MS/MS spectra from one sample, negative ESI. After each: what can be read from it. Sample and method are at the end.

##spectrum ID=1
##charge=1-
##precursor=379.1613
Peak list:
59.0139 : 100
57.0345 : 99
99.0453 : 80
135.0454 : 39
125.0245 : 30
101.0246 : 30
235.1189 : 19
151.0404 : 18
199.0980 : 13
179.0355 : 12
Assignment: Ion formula C16H27O10-; adduct and structure open. Likely class: Saccharolipids. (p = 1.00). Collision energy 27.5.

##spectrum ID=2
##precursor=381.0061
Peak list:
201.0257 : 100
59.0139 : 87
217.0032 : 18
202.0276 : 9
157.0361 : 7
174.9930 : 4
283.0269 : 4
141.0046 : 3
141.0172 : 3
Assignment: Unassigned. Collision energy 27.5.

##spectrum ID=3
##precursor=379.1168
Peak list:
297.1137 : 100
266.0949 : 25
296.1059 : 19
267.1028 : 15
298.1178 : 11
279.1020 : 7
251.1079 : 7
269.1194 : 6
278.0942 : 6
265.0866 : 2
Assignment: Unassigned. Collision energy 27.5.

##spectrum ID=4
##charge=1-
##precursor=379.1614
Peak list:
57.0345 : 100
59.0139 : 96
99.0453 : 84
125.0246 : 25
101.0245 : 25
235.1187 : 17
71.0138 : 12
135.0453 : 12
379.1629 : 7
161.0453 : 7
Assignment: Ion formula C16H27O10-; adduct and structure open. Likely class: Saccharolipids. (p = 1.00). Collision energy 27.5.

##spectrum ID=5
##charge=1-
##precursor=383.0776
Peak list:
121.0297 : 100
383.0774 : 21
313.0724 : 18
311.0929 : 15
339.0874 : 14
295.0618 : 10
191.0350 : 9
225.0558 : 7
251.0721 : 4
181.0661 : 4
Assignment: Fragments: 339.0874 C19H15O6-, 313.0724 C17H13O6-, 311.0929 C18H15O5-, 295.0618 C17H11O5-, 191.0350 C10H7O4-, 121.0297 C7H5O2-. Ion C20H15O8-, likely [M-H]- of C20H16O8; structure open. (p = 0.96). Collision energy 27.5.
Chance of each structure for C20H16O8 [M-H]-: O=C1OCCOC(=O)c2ccc(cc2)C(=O)OCCOC(=O)c2ccc1cc2: 34%; O=C1OCCOC(=O)c2ccccc2C(=O)OCCOC(=O)c2ccccc21: 15%; O=C1OCCOC(=O)c2cccc(c2)C(=O)OCCOC(=O)c2cccc1c2: 9%; something else: 42%

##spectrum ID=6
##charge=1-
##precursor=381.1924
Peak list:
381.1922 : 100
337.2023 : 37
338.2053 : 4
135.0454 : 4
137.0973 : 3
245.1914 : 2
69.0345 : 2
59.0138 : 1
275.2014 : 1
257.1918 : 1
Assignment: Main product ions: 337.2023 C19H29O5-, 245.1914 C17H25O-, 137.0973 C9H13O-, 135.0454 C8H7O2-. Ion C20H29O7-, likely [M-H]- of C20H30O7; structure open. (p = 0.96). Collision energy 27.5.

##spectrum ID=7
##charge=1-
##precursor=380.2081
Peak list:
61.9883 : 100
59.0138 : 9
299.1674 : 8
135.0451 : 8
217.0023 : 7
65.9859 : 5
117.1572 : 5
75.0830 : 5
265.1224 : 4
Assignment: Ion formula C20H30NO6-; adduct and structure open. (p = 0.99). Collision energy 27.5.

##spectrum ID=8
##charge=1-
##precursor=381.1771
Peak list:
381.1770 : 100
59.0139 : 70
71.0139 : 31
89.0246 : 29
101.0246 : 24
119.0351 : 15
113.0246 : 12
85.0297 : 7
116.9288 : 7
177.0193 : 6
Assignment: Ion C16H29O10-, likely [M-H]- of C16H30O10; structure open. (p = 0.97). Collision energy 27.5.

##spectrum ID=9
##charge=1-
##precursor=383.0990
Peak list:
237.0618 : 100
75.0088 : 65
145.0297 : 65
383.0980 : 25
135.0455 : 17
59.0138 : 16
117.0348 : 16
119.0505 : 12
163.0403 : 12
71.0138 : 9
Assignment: Ion formula C17H19O10-; adduct and structure open. (p = 1.00). Collision energy 27.5.

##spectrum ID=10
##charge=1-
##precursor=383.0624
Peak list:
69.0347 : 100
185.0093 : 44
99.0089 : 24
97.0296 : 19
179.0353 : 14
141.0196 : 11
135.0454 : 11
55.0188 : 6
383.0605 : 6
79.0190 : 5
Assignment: Ion C16H15O11-, likely [M-H]- of C16H16O11; structure open. (p = 0.99). Collision energy 27.5.

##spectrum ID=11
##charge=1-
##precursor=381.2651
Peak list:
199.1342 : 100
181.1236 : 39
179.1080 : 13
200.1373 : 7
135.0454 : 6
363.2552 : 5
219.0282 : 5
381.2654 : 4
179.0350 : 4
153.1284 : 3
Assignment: Ion formula C22H37O5-; adduct and structure open. (p = 1.00). Collision energy 27.5.

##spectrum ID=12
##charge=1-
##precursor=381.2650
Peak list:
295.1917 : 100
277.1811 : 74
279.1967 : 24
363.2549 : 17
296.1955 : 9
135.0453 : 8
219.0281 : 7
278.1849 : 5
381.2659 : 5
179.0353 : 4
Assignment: Main product ions: 363.2549 C22H35O4-, 295.1917 C17H27O4-, 279.1967 C17H27O3-, 277.1811 C17H25O3-. Ion C22H37O5-, likely [M-H]- of C22H38O5; structure open. Likely class: Fatty Acyls. (p = 0.98). Collision energy 27.5.
